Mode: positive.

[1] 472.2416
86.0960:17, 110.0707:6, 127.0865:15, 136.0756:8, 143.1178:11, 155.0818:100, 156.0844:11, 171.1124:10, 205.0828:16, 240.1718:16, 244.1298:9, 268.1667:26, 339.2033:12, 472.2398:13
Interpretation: C20H34N5O8+; most likely C20H33N5O8 as [M+H]+. No structure assigned. Class: Polypeptides. Retention time: 3.2 min.
Peaks:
472.2398 = precursor
339.2033 = C16H27N4O4+
244.1298 = C10H18N3O4+
205.0828 = C7H13N2O5+
171.1124 = C8H15N2O2+
155.0818 = C7H11N2O2+
143.1178 = C7H15N2O+
136.0756 = C8H10NO+
127.0865 = C6H11N2O+
110.0707 = C5H8N3+
86.0960 = C5H12N+

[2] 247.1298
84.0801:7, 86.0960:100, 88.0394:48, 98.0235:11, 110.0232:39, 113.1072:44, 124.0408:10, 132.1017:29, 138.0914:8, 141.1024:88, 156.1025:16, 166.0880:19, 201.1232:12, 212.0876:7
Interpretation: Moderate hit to aspartylleucine, CC(C)CC(NC(=O)C(N)CC(=O)O)C(=O)O; C10H18N2O5 as [M+H]+. The formula is firmer than the structure. Belongs to Organic acids and derivatives > Carboxylic acids and derivatives. Retention time: 1.9 min.
Peaks:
201.1232 = C9H17N2O3+ loss of CH2O2
156.1025 = C8H14NO2+ loss of C2H5NO3
141.1024 = C7H13N2O+
132.1017 = C6H14NO2+
113.1072 = C6H13N2+
110.0232 = C5H4NO2+
98.0235 = C4H4NO2+
88.0394 = C3H6NO2+
86.0960 = C5H12N+
84.0801 = C5H10N+

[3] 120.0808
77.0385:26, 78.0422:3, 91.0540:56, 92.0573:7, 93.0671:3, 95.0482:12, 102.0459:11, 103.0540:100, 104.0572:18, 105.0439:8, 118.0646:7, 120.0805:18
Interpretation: Composition C8H10N+; not identified further. Retention time: 1.4 min.
Peaks:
120.0805 = precursor
103.0540 = C8H7+ loss of NH3
102.0459 = C8H6+•
91.0540 = C7H7+ loss of CH3N
77.0385 = C6H5+ loss of C2H5N

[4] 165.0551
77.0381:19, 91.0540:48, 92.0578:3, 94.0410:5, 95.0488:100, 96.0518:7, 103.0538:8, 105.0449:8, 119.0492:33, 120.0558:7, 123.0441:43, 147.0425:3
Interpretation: Composition C9H9O3+; not identified further. Retention time: 0.9 min.
Peaks:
123.0441 = C7H7O2+ loss of C2H2O
119.0492 = C8H7O+ loss of CH2O2
103.0538 = C8H7+ loss of CH2O3
95.0488 = C6H7O+ loss of C3H2O2
91.0540 = C7H7+ loss of C2H2O3
77.0381 = C6H5+ loss of C3H4O3

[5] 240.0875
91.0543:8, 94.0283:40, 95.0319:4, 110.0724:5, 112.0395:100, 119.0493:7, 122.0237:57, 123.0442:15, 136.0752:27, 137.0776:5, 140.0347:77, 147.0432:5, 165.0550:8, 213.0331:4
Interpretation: C11H14NO5+; most likely C11H13NO5 as [M+H]+. No structure assigned. Class: Pyridines and derivatives. Retention time: 1.2 min.
Peaks:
165.0550 = C9H9O3+ loss of C2H5NO2
147.0432 = C9H7O2+ loss of C2H7NO3
140.0347 = C6H6NO3+
136.0752 = C8H10NO+
123.0442 = C7H7O2+
122.0237 = C6H4NO2+
119.0493 = C8H7O+
112.0395 = C5H6NO2+
94.0283 = C5H4NO+
91.0543 = C7H7+

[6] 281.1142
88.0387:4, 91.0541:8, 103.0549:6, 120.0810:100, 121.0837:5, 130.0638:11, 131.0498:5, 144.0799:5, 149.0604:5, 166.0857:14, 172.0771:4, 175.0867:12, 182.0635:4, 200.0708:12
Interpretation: [M+H]+ of C13H16N2O5. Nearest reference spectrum Asp-Phe, NC(CC(=O)O)C(=O)NC(Cc1ccccc1)C(=O)O; the fit is partial, so an isomer is as likely. Retention time: 2.9 min.
Peaks:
200.0708 = C12H10NO2+ loss of CH7NO3
175.0867 = C10H11N2O+
166.0857 = C9H12NO2+
149.0604 = C9H9O2+
144.0799 = C10H10N+
131.0498 = C9H7O+
120.0810 = C8H10N+
103.0549 = C8H7+
91.0541 = C7H7+
88.0387 = C3H6NO2+

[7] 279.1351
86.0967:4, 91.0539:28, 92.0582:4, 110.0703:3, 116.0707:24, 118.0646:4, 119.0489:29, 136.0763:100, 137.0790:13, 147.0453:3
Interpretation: C14H18N2O4, [M+H]+: tyrosyl-proline or an isomer (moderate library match). NC(Cc1ccc(O)cc1)C(=O)N1CCCC1C(=O)O. Belongs to Organic acids and derivatives / Carboxylic acids and derivatives. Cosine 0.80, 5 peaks. Retention time: 2.4 min.
Peaks:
136.0763 = C8H10NO+
119.0489 = C8H7O+
118.0646 = C8H8N+
116.0707 = C5H10NO2+
91.0539 = C7H7+

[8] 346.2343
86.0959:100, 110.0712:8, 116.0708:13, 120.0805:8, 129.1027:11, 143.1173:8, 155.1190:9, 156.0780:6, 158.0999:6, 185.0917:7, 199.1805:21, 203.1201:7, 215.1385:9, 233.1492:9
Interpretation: C16H32N3O5+; most likely C16H31N3O5 as [M+H]+. No structure assigned. Class: Polypeptides. Retention time: 3.4 min.
Peaks:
233.1492 = C10H21N2O4+
215.1385 = C10H19N2O3+
199.1805 = C11H23N2O+
185.0917 = C8H13N2O3+
143.1173 = C7H15N2O+
129.1027 = C6H13N2O+
120.0805 = C8H10N+
116.0708 = C5H10NO2+
110.0712 = C5H8N3+
86.0959 = C5H12N+

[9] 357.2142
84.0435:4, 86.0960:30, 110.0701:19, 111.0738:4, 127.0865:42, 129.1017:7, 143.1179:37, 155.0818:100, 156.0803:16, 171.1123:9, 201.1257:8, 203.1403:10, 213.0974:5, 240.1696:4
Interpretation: C16H29N4O5+; most likely C16H28N4O5 as [M+H]+. No structure assigned. Retention time: 3.1 min.
Candidates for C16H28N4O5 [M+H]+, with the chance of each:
CC(C)CC(NC(=O)CNC(=O)C1CCCN1)C(=O)NC(C)C(=O)O (in silico) (9%)
CCC(C)C(NC(=O)CNC(=O)C1CCCN1)C(=O)NC(C)C(=O)O (in silico) (8%)
other (83%)
Peaks:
213.0974 = C8H13N4O3+
171.1123 = C8H15N2O2+
156.0803 = C11H10N+
155.0818 = C7H11N2O2+
143.1179 = C7H15N2O+
129.1017 = C6H13N2O+
127.0865 = C6H11N2O+
86.0960 = C5H12N+
84.0435 = C4H6NO+

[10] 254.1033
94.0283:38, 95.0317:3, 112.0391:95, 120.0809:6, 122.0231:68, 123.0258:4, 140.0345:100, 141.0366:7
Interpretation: C12H16NO5+; most likely C12H15NO5 as [M+H]+. No structure assigned. Retention time: 2.7 min.
Peaks:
140.0345 = C6H6NO3+
122.0231 = C6H4NO2+
120.0809 = C8H10N+
112.0391 = C5H6NO2+
94.0283 = C5H4NO+

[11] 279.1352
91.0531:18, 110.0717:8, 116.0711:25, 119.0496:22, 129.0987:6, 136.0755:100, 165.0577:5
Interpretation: [M+H]+ of C14H18N2O4: tyrosyl-proline, NC(Cc1ccc(O)cc1)C(=O)N1CCCC1C(=O)O, or an isomer much like it. Retention time: 2.4 min.
Candidates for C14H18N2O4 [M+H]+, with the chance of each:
tyrosyl-proline, NC(Cc1ccc(O)cc1)C(=O)N1CCCC1C(=O)O (94%)
other (6%)
Peaks:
136.0755 = C8H10NO+
119.0496 = C8H7O+
116.0711 = C5H10NO2+

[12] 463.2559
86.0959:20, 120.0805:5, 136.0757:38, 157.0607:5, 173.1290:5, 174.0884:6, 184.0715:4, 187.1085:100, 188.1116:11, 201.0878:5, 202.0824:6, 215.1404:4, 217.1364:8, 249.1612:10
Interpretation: Composition C23H35N4O6+; not identified further. Retention time: 3.5 min.
Peaks:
202.0824 = C7H12N3O4+
201.0878 = C8H13N2O4+
187.1085 = C8H15N2O3+
184.0715 = C7H10N3O3+
173.1290 = C8H17N2O2+
157.0607 = C6H9N2O3+
136.0757 = C8H10NO+
120.0805 = C8H10N+
86.0959 = C5H12N+

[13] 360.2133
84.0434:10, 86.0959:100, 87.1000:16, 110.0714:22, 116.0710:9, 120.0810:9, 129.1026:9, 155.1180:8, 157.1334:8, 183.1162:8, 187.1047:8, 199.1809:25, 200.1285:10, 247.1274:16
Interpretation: C16H30N3O6+; most likely C16H29N3O6 as [M+H]+. No structure assigned. Retention time: 3.3 min.
Peaks:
247.1274 = C10H19N2O5+
200.1285 = C10H18NO3+
199.1809 = C11H23N2O+
183.1162 = C14H15+
157.1334 = C8H17N2O+
155.1180 = C8H15N2O+
129.1026 = C6H13N2O+
120.0810 = C8H10N+
116.0710 = C5H10NO2+
110.0714 = C5H8N3+
86.0959 = C5H12N+
84.0434 = C4H6NO+

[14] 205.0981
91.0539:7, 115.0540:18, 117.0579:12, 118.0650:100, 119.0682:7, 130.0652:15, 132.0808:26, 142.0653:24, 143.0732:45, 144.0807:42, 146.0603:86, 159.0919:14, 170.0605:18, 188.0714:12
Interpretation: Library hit: Tryptophan; C11H12N2O2; [M+H]+; NC(Cc1c[nH]c2ccccc12)C(=O)O. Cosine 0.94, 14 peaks. Retention time: 2.8 min.
Peaks:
188.0714 = C11H10NO2+ loss of NH3
170.0605 = C11H8NO+ loss of H2O + NH3
159.0919 = C10H11N2+ tryptophan immonium
146.0603 = C9H8NO+ loss of C2H5NO
144.0807 = C10H10N+ loss of CH3NO2
143.0732 = C10H9N+•
142.0653 = C10H8N+ loss of CH5NO2
132.0808 = C9H10N+ loss of C2H3NO2
130.0652 = C9H8N+ indolylmethyl (quinolinium)
118.0650 = C8H8N+ loss of C3H5NO2
117.0579 = C8H7N+•
115.0540 = C9H7+ loss of C2H6N2O2
91.0539 = C7H7+

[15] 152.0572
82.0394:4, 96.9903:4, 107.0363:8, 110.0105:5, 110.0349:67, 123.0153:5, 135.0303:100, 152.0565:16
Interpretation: Composition C5H6N5O+; not identified further. Class: Imidazopyrimidines. Retention time: 0.9 min.
Peaks:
152.0565 = precursor
135.0303 = C5H3N4O+ loss of NH3
110.0349 = C4H4N3O+ loss of CH2N2
82.0394 = C3H4N3+ loss of C2H2N2O

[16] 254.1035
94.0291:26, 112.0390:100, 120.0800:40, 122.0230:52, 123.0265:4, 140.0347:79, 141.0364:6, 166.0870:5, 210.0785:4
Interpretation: C12H16NO5+; most likely C12H15NO5 as [M+H]+. No structure assigned. Retention time: 2.4 min.
Peaks:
166.0870 = C9H12NO2+ loss of C3H4O3
140.0347 = C6H6NO3+
122.0230 = C6H4NO2+
120.0800 = C8H10N+
112.0390 = C5H6NO2+
94.0291 = C5H4NO+

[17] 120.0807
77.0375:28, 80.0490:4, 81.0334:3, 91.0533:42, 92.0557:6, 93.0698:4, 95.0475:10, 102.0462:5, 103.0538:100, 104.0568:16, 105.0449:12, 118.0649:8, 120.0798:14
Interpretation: Composition C8H10N+; not identified further. Possibly formed in the source. Retention time: 1.4 min.
Peaks:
120.0798 = precursor
103.0538 = C8H7+ loss of NH3
93.0698 = C7H9+ loss of HCN
91.0533 = C7H7+ loss of CH3N
80.0490 = C5H6N+ loss of C3H4
77.0375 = C6H5+ loss of C2H5N

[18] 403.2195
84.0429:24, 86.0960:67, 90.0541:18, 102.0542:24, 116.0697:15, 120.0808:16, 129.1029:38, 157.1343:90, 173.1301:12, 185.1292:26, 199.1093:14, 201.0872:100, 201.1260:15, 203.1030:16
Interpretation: C17H31N4O7+; most likely C17H30N4O7 as [M+H]+. No structure assigned. Class: Polypeptides. Retention time: 3.1 min.
Candidates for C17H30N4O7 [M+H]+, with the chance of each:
CC(C)CC(NC(=O)C(C)N)C(=O)NC(CCC(=O)O)C(=O)NC(C)C(=O)O (in silico) (6%)
CC(C)CC(NC(=O)C(C)N)C(=O)NC(C)C(=O)NC(CCC(=O)O)C(=O)O (4%)
CCC(C)C(NC(=O)C(C)N)C(=O)NC(CCC(=O)O)C(=O)NC(C)C(=O)O (in silico) (4%)
other (86%)
Peaks:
203.1030 = C8H15N2O4+
201.1260 = C12H15N3+•
201.0872 = C8H13N2O4+
199.1093 = C12H13N3+•
185.1292 = C9H17N2O2+
157.1343 = C8H17N2O+
129.1029 = C6H13N2O+
120.0808 = C8H10N+
116.0697 = C5H10NO2+
102.0542 = C4H8NO2+
90.0541 = C3H8NO2+
86.0960 = C5H12N+

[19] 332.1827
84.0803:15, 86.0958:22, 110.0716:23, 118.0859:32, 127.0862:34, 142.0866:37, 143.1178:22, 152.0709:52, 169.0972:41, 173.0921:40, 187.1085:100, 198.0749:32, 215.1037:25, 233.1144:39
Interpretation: C14H26N3O6+; most likely C14H25N3O6 as [M+H]+. No structure assigned. Retention time: 3.2 min.
Candidates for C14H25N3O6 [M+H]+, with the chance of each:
Asp-Val-Val, CC(C)C(NC(=O)C(NC(=O)C(N)CC(=O)O)C(C)C)C(=O)O (11%)
other (89%)
Peaks:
233.1144 = C12H15N3O2+•
198.0749 = C9H12NO4+
187.1085 = C8H15N2O3+
173.0921 = C7H13N2O3+
169.0972 = C8H13N2O2+
152.0709 = C8H10NO2+
143.1178 = C7H15N2O+
142.0866 = C7H12NO2+
127.0862 = C6H11N2O+
118.0859 = C5H12NO2+
110.0716 = C5H8N3+
86.0958 = C5H12N+
84.0803 = C5H10N+

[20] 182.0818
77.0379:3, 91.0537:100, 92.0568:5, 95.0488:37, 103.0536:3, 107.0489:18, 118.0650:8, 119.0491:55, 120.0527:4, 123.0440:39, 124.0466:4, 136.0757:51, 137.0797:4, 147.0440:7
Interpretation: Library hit: Tyrosine; C9H11NO3; [M+H]+; c1cc(CC(N)C(=O)O)ccc1O. (Organic acids and derivatives > Carboxylic acids and derivatives). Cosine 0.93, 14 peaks. Retention time: 0.7 min.
Peaks:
147.0440 = C9H7O2+ loss of H2O + NH3
136.0757 = C8H10NO+ tyrosine immonium
123.0440 = C7H7O2+ loss of C2H5NO
119.0491 = C8H7O+ loss of CH5NO2
118.0650 = C8H8N+ loss of CH2O2 + H2O
107.0489 = C7H7O+ hydroxybenzyl
103.0536 = C8H7+ loss of CH5NO3
95.0488 = C6H7O+ loss of C3H5NO2
91.0537 = C7H7+ benzyl/tropylium
77.0379 = C6H5+ phenyl

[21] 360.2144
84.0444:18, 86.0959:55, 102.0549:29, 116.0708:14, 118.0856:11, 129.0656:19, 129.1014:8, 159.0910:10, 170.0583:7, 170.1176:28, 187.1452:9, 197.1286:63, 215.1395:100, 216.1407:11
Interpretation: C16H30N3O6+; most likely C16H29N3O6 as [M+H]+. No structure assigned. Retention time: 3.5 min.
Candidates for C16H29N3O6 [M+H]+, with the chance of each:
Glu-Ile-Val, CCC(C)C(NC(=O)C(N)CCC(=O)O)C(=O)NC(C(=O)O)C(C)C (12%)
Glu-Leu-Val, CC(C)CC(NC(=O)C(N)CCC(=O)O)C(=O)NC(C(=O)O)C(C)C (8%)
other (80%)
Peaks:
215.1395 = C10H19N2O3+
197.1286 = C10H17N2O2+
170.1176 = C9H16NO2+
159.0910 = C10H11N2+
129.1014 = C6H13N2O+
129.0656 = C5H9N2O2+
118.0856 = C5H12NO2+
116.0708 = C5H10NO2+
102.0549 = C4H8NO2+
86.0959 = C5H12N+
84.0444 = C4H6NO+

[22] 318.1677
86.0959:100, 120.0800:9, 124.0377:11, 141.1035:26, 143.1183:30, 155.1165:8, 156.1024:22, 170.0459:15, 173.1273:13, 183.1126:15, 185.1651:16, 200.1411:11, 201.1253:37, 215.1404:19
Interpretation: C13H24N3O6+; most likely C13H23N3O6 as [M+H]+. No structure assigned. Retention time: 1.8 min.
Candidates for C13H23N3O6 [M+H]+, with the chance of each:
Leu-Gly-Glu, CC(C)CC(N)C(=O)NCC(=O)NC(CCC(=O)O)C(=O)O (9%)
Ile-Gly-Glu, CCC(C)C(N)C(=O)NCC(=O)NC(CCC(=O)O)C(=O)O (4%)
other (87%)
Peaks:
201.1253 = C12H15N3+•
185.1651 = C10H21N2O+
183.1126 = C9H15N2O2+
156.1024 = C8H14NO2+
143.1183 = C7H15N2O+
120.0800 = C8H10N+
86.0959 = C5H12N+

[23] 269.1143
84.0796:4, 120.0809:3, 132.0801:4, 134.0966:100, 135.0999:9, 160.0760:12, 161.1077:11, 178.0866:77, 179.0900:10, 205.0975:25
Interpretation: C12H17N2O5+; most likely C12H16N2O5 as [M+H]+. No structure assigned. Class: Carboxylic acids and derivatives. Retention time: 3.5 min.
Candidates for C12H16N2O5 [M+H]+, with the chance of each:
NC(CCCCn1c(C=O)ccc1C(=O)O)C(=O)O (in silico) (19%)
other (81%)
Peaks:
205.0975 = C11H13N2O2+ loss of CH2O2 + H2O
178.0866 = C10H12NO2+ loss of C2H5NO3
161.1077 = C10H13N2+
160.0760 = C10H10NO+
134.0966 = C9H12N+

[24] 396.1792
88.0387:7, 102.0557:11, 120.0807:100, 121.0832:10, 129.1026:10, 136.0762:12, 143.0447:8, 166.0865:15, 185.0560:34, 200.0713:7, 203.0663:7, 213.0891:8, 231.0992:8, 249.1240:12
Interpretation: C18H26N3O7+; most likely C18H25N3O7 as [M+H]+. No structure assigned. Retention time: 3.2 min.
Candidates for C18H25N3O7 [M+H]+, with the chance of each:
Phe-Glu-Thr, CC(O)C(NC(=O)C(CCC(=O)O)NC(=O)C(N)Cc1ccccc1)C(=O)O (6%)
Glu-Phe-Thr, CC(O)C(NC(=O)C(Cc1ccccc1)NC(=O)C(N)CCC(=O)O)C(=O)O (5%)
other (89%)
Peaks:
249.1240 = C13H17N2O3+
203.0663 = C7H11N2O5+
200.0713 = C12H10NO2+
185.0560 = C7H9N2O4+
166.0865 = C9H12NO2+
143.0447 = C5H7N2O3+
136.0762 = C8H10NO+
129.1026 = C6H13N2O+
120.0807 = C8H10N+
102.0557 = C4H8NO2+
88.0387 = C3H6NO2+

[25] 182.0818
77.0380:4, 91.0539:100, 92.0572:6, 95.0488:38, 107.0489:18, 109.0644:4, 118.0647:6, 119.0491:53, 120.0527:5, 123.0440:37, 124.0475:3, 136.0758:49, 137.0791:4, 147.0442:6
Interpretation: Neutral formula C9H11NO3 ([M+H]+); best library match Tyrosine, SMILES NC(Cc1ccc(O)cc1)C(=O)O. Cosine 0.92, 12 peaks. Retention time: 0.9 min.
Peaks:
147.0442 = C9H7O2+ loss of H2O + NH3
136.0758 = C8H10NO+ tyrosine immonium
123.0440 = C7H7O2+ loss of C2H5NO
119.0491 = C8H7O+ loss of CH5NO2
109.0644 = C7H9O+ loss of C2H3NO2
107.0489 = C7H7O+ hydroxybenzyl
95.0488 = C6H7O+ loss of C3H5NO2
91.0539 = C7H7+ benzyl/tropylium
77.0380 = C6H5+ phenyl

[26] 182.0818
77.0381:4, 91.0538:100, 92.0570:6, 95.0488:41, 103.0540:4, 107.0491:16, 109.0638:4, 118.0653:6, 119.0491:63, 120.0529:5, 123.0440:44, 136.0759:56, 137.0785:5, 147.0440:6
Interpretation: Level 2: Tyrosine | C9H11NO3 | [M+H]+ | NC(Cc1ccc(O)cc1)C(=O)O. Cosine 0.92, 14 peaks. Retention time: 0.6 min.
Peaks:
147.0440 = C9H7O2+ loss of H2O + NH3
136.0759 = C8H10NO+ tyrosine immonium
123.0440 = C7H7O2+ loss of C2H5NO
119.0491 = C8H7O+ loss of CH5NO2
118.0653 = C8H8N+ loss of CH2O2 + H2O
109.0638 = C7H9O+ loss of C2H3NO2
107.0491 = C7H7O+ hydroxybenzyl
103.0540 = C8H7+ loss of CH5NO3
95.0488 = C6H7O+ loss of C3H5NO2
91.0538 = C7H7+ benzyl/tropylium
77.0381 = C6H5+ phenyl

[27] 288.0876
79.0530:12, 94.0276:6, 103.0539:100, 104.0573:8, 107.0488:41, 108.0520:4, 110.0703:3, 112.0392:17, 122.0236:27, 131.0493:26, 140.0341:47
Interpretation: C15H14NO5+; most likely C15H13NO5 as [M+H]+. No structure assigned. Retention time: 3.3 min.
Candidates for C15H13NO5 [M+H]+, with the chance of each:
O=C(OC(Cc1ccccc1)C(=O)O)c1cccnc1O (in silico) (17%)
O=C(O)c1ccc(=O)n(C(Cc2ccccc2)C(=O)O)c1 (10%)
other (73%)
Peaks:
140.0341 = C6H6NO3+
131.0493 = C9H7O+
122.0236 = C6H4NO2+
112.0392 = C5H6NO2+
107.0488 = C7H7O+
103.0539 = C8H7+

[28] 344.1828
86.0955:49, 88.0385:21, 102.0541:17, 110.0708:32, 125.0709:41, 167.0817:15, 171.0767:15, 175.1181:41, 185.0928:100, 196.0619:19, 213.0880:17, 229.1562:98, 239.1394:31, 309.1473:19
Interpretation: C15H26N3O6+; most likely C15H25N3O6 as [M+H]+. No structure assigned. Retention time: 3.2 min.
Candidates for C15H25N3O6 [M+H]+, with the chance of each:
Asp-Pro-Ile, CCC(C)C(NC(=O)C1CCCN1C(=O)C(N)CC(=O)O)C(=O)O (17%)
Asp-Pro-Leu, CC(C)CC(NC(=O)C1CCCN1C(=O)C(N)CC(=O)O)C(=O)O (11%)
other (72%)
Peaks:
239.1394 = C12H19N2O3+
229.1562 = C14H19N3+•
213.0880 = C9H13N2O4+
196.0619 = C12H8N2O+•
185.0928 = C8H13N2O3+
171.0767 = C7H11N2O3+
167.0817 = C8H11N2O2+
125.0709 = C6H9N2O+
110.0708 = C5H8N3+
102.0541 = C4H8NO2+
88.0385 = C3H6NO2+
86.0955 = C5H12N+

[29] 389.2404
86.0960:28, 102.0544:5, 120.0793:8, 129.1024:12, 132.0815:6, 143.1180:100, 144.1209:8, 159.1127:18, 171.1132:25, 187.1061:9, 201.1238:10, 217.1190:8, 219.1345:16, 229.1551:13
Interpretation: C17H33N4O6+; most likely C17H32N4O6 as [M+H]+. No structure assigned. Retention time: 3.3 min.
Peaks:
229.1551 = C11H21N2O3+
219.1345 = C9H19N2O4+
217.1190 = C9H17N2O4+
201.1238 = C9H17N2O3+
171.1132 = C8H15N2O2+
159.1127 = C7H15N2O2+
143.1180 = C7H15N2O+
132.0815 = C9H10N+
129.1024 = C6H13N2O+
102.0544 = C4H8NO2+
86.0960 = C5H12N+

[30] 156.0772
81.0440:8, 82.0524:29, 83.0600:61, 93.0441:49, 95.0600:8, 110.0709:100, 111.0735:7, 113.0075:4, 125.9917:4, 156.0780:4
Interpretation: [M+H]+ of histidine (C6H9N3O2); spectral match. C(=O)(O)C(N)Cc1cnc[nH]1. Class: Organic acids and derivatives > Carboxylic acids and derivatives. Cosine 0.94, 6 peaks. Retention time: 0.7 min.
Peaks:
156.0780 = precursor
110.0709 = C5H8N3+ histidine immonium
95.0600 = C5H7N2+ loss of CH3NO2
93.0441 = C5H5N2+ loss of CH5NO2
83.0600 = C4H7N2+ loss of C2H3NO2
81.0440 = C4H5N2+ loss of C2H5NO2

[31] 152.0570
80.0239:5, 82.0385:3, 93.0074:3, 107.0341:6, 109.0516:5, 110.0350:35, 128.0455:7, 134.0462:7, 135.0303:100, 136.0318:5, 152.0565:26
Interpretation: Putatively guanine (C5H5N5O, [M+H]+): Nc1nc(=O)c2[nH]cnc2[nH]1 The spectrum does not separate it from Isoguanine (Nc1nc(=O)[nH]c2nc[nH]c12). Compound class: Organoheterocyclic compounds > Imidazopyrimidines. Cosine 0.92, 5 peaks. Retention time: 1.0 min.
Peaks:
152.0565 = precursor
135.0303 = C5H3N4O+ loss of NH3
134.0462 = C5H4N5+ loss of H2O
110.0350 = C4H4N3O+ loss of CH2N2
109.0516 = C4H5N4+ loss of HNCO

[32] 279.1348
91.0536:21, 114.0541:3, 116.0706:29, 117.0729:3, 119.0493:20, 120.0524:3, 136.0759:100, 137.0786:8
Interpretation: [M+H]+ of C14H18N2O4. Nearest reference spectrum tyrosyl-proline, NC(Cc1ccc(O)cc1)C(=O)N1CCCC1C(=O)O; the fit is partial, so an isomer is as likely. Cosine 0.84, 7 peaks. Retention time: 2.4 min.
Peaks:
136.0759 = C8H10NO+
119.0493 = C8H7O+
116.0706 = C5H10NO2+
114.0541 = C5H8NO2+
91.0536 = C7H7+

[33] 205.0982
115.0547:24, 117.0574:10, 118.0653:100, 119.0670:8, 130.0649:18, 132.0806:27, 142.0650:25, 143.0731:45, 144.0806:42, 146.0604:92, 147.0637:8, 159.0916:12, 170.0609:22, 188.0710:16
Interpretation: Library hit: Tryptophan; C11H12N2O2; [M+H]+; NC(Cc1c[nH]c2ccccc12)C(=O)O. Compound class: Indoles and derivatives. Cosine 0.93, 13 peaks. Retention time: 2.7 min.
Peaks:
188.0710 = C11H10NO2+ loss of NH3
170.0609 = C11H8NO+ loss of H2O + NH3
159.0916 = C10H11N2+ tryptophan immonium
146.0604 = C9H8NO+ loss of C2H5NO
144.0806 = C10H10N+ loss of CH3NO2
143.0731 = C10H9N+•
142.0650 = C10H8N+ loss of CH5NO2
132.0806 = C9H10N+ loss of C2H3NO2
130.0649 = C9H8N+ indolylmethyl (quinolinium)
118.0653 = C8H8N+ loss of C3H5NO2
115.0547 = C9H7+ loss of C2H6N2O2

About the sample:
Source: Kyphosus vaigiensis
Mass spectrometer: maXis
Study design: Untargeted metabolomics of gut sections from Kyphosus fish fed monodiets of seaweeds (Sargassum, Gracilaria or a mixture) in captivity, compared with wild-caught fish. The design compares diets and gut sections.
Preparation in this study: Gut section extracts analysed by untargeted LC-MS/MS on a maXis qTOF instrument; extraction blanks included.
Setting: farmed
Treatment: mixed Sargassum and Gracilaria diet
Material: gut (foregut or midgut)
Project: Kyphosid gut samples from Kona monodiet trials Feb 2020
